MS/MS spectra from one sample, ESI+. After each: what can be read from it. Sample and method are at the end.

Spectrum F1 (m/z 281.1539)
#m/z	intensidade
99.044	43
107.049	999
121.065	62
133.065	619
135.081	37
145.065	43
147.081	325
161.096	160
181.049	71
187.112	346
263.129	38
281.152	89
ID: Ion formula C19H21O2+; adduct and structure open. Estimated probability 0.98. It comes off at 199 s.
Peak assignments: 99.044 C5H7O2+ | 107.049 C7H7O+ | 121.065 C8H9O+ | 133.065 C9H9O+ | 145.065 C10H9O+ | 147.081 C10H11O+ | 161.096 C11H13O+ | 187.112 C13H15O+ (C6H6O lost) | 281.152 C19H21O2+ precursor

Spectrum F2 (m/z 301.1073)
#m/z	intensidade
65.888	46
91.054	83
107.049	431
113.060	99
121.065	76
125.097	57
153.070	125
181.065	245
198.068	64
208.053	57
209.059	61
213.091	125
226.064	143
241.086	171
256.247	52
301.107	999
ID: Ion formula C17H17O5+; adduct and structure open. Estimated probability 0.99. It comes off at 202 s.
Ranked candidates for C17H16O5 [M+H]+: methyl 2-(5-formyl-2-methoxyphenoxy)-2-phenylacetate, COC(=O)C(Oc1cc(C=O)ccc1OC)c1ccccc1, p=0.07 | COC(=O)C1Oc2ccccc2Cc2cccc(OC)c2O1, p=0.06 | COC(=O)c1c(O)cc(OC)cc1C=Cc1ccc(O)cc1, p=0.04 | 4'-Hydroxy-3,4-dimethoxydalbergione, C=CC(C1=CC(=O)C(OC)=C(OC)C1=O)c1ccc(O)cc1, p=0.03 | something else, p=0.80
Peak assignments: 91.054 C7H7+ | 107.049 C7H7O+ | 113.060 C6H9O2+ | 121.065 C8H9O+ | 153.070 C12H9+ | 181.065 C13H9O+ | 198.068 C13H10O2+• | 208.053 C14H8O2+• | 209.059 C14H9O2+ (C3H8O3 lost) | 213.091 C14H13O2+ (C3H4O3 lost) | 226.064 C14H10O3+• | 241.086 C15H13O3+ (C2H4O2 lost) | 301.107 C17H17O5+ precursor

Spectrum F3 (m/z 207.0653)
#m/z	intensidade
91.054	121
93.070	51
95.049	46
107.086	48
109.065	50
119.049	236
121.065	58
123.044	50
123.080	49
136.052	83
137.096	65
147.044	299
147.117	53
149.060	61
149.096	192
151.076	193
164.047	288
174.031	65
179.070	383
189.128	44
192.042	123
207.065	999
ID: Ion formula C11H11O4+; adduct and structure open. Estimated probability 1.00. It comes off at 205 s.
Peak assignments: 91.054 C7H7+ | 93.070 C7H9+ | 95.049 C6H7O+ | 107.086 C8H11+ (C3O4 lost) | 109.065 C7H9O+ (C4H2O3 lost) | 119.049 C8H7O+ (C3H4O3 lost) | 121.065 C8H9O+ (C3H2O3 lost) | 123.044 C7H7O2+ (C4H4O2 lost) | 123.080 C8H11O+ (C3O3 lost) | 136.052 C8H8O2+• | 147.044 C9H7O2+ (C2H4O2 lost) | 149.060 C9H9O2+ (C2H2O2 lost) | 151.076 C9H11O2+ (C2O2 lost) | 164.047 C9H8O3+• | 174.031 C10H6O3+• | 179.070 C10H11O3+ (CO lost) | 192.042 C10H8O4+• | 207.065 C11H11O4+ precursor

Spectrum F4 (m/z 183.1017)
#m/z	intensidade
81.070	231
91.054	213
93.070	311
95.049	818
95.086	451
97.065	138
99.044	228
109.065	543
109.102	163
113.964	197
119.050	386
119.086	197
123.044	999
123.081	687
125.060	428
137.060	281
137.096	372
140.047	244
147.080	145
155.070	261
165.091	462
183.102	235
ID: Ion formula C10H15O3+; adduct and structure open. Estimated probability 1.00. It comes off at 209 s.
Peak assignments: 81.070 C6H9+ | 91.054 C7H7+ (C3H8O3 lost) | 93.070 C7H9+ (C3H6O3 lost) | 95.049 C6H7O+ (C4H8O2 lost) | 95.086 C7H11+ (C3H4O3 lost) | 97.065 C6H9O+ (C4H6O2 lost) | 99.044 C5H7O2+ (C5H8O lost) | 109.065 C7H9O+ (C3H6O2 lost) | 109.102 C8H13+ (C2H2O3 lost) | 119.050 C8H7O+ (C2H8O2 lost) | 119.086 C9H11+ (CH2O2 + H2O lost) | 123.044 C7H7O2+ (C3H8O lost) | 123.081 C8H11O+ (C2H4O2 lost) | 125.060 C7H9O2+ (C3H6O lost) | 137.060 C8H9O2+ (C2H6O lost) | 137.096 C9H13O+ (CH2O2 lost) | 140.047 C7H8O3+• | 147.080 C10H11O+ (2 H2O lost) | 155.070 C8H11O3+ (C2H4 lost) | 165.091 C10H13O2+ (H2O lost) | 183.102 C10H15O3+ precursor

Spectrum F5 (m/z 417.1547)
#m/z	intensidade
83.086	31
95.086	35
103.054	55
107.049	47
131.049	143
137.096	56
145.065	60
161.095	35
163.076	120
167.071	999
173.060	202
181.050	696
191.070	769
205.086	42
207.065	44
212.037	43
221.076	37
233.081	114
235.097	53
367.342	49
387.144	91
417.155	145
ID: Ion formula C22H25O8+; adduct and structure open. Likely class: Furanoid lignans. Estimated probability 1.00. It comes off at 212 s.
Peak assignments: 103.054 C8H7+ | 107.049 C7H7O+ | 131.049 C9H7O+ | 137.096 C9H13O+ | 145.065 C10H9O+ | 163.076 C10H11O2+ | 167.071 C9H11O3+ | 173.060 C11H9O2+ | 181.050 C9H9O4+ | 191.070 C11H11O3+ | 205.086 C12H13O3+ | 207.065 C11H11O4+ | 233.081 C13H13O4+ | 235.097 C13H15O4+ | 387.144 C21H23O7+ (CH2O lost) | 417.155 C22H25O8+ precursor

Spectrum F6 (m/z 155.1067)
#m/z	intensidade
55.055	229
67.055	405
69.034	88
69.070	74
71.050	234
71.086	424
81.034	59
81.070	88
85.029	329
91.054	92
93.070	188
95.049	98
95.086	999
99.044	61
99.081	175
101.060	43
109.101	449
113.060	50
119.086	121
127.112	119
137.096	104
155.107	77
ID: Ion formula C9H15O2+; adduct and structure open. Estimated probability 1.00. It comes off at 212 s.
Peak assignments: 55.055 C4H7+ | 67.055 C5H7+ (C4H8O2 lost) | 69.034 C4H5O+ (C5H10O lost) | 69.070 C5H9+ (C4H6O2 lost) | 71.050 C4H7O+ (C5H8O lost) | 71.086 C5H11+ (C4H4O2 lost) | 81.034 C5H5O+ (C4H10O lost) | 81.070 C6H9+ (C3H6O2 lost) | 85.029 C4H5O2+ (C5H10 lost) | 91.054 C7H7+ (C2H8O2 lost) | 93.070 C7H9+ (C2H6O2 lost) | 95.049 C6H7O+ (C3H8O lost) | 95.086 C7H11+ (C2H4O2 lost) | 99.044 C5H7O2+ (C4H8 lost) | 99.081 C6H11O+ (C3H4O lost) | 101.060 C5H9O2+ (C4H6 lost) | 109.101 C8H13+ (CH2O2 lost) | 113.060 C6H9O2+ (C3H6 lost) | 119.086 C9H11+ (2 H2O lost) | 127.112 C8H15O+ (CO lost) | 137.096 C9H13O+ (H2O lost) | 155.107 C9H15O2+ precursor

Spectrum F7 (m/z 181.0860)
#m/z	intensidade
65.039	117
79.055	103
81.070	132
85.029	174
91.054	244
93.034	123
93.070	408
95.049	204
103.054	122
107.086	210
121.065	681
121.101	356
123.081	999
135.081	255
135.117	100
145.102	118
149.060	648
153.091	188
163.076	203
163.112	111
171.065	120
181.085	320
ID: Ion formula C10H13O3+; adduct and structure open. Estimated probability 1.00. It comes off at 212 s.
Peak assignments: 65.039 C5H5+ | 79.055 C6H7+ | 81.070 C6H9+ | 85.029 C4H5O2+ (C6H8O lost) | 91.054 C7H7+ (C3H6O3 lost) | 93.034 C6H5O+ (C4H8O2 lost) | 93.070 C7H9+ (C3H4O3 lost) | 95.049 C6H7O+ (C4H6O2 lost) | 103.054 C8H7+ (C2H6O3 lost) | 107.086 C8H11+ (C2H2O3 lost) | 121.065 C8H9O+ (C2H4O2 lost) | 123.081 C8H11O+ (C2H2O2 lost) | 135.081 C9H11O+ (CH2O2 lost) | 149.060 C9H9O2+ (CH4O lost) | 153.091 C9H13O2+ (CO lost) | 163.076 C10H11O2+ (H2O lost) | 181.085 C10H13O3+ precursor

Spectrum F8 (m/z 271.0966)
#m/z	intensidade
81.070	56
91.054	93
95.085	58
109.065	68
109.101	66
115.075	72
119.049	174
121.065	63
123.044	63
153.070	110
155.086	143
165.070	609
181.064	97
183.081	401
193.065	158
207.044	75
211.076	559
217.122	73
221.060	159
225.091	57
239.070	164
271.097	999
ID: Likely formula C16H14O4 ([M+H]+, ion C16H15O4+). Likely class: Stilbenes. Estimated probability 0.92. It comes off at 215 s.
Ranked candidates for C16H14O4 [M+H]+: COc1cc(C=Cc2ccc(O)c(C=O)c2)ccc1O, p=0.12 | COc1cc(C=Cc2ccc(O)cc2)cc(C=O)c1O (in silico), p=0.05 | something else, p=0.83
Peak assignments: 81.070 C6H9+ | 91.054 C7H7+ | 109.065 C7H9O+ | 119.049 C8H7O+ | 121.065 C8H9O+ | 123.044 C7H7O2+ | 153.070 C12H9+ | 155.086 C12H11+ | 165.070 C13H9+ | 181.064 C13H9O+ (C3H6O3 lost) | 183.081 C13H11O+ (C3H4O3 lost) | 193.065 C14H9O+ (C2H6O3 lost) | 211.076 C14H11O2+ (C2H4O2 lost) | 221.060 C15H9O2+ (CH6O2 lost) | 225.091 C15H13O2+ (CH2O2 lost) | 239.070 C15H11O3+ (CH4O lost) | 271.097 C16H15O4+ precursor

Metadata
Species: Homo sapiens
Instrument: Q Exactive
Sample: material: skin swab
Project: Pharm vs Control Skin study
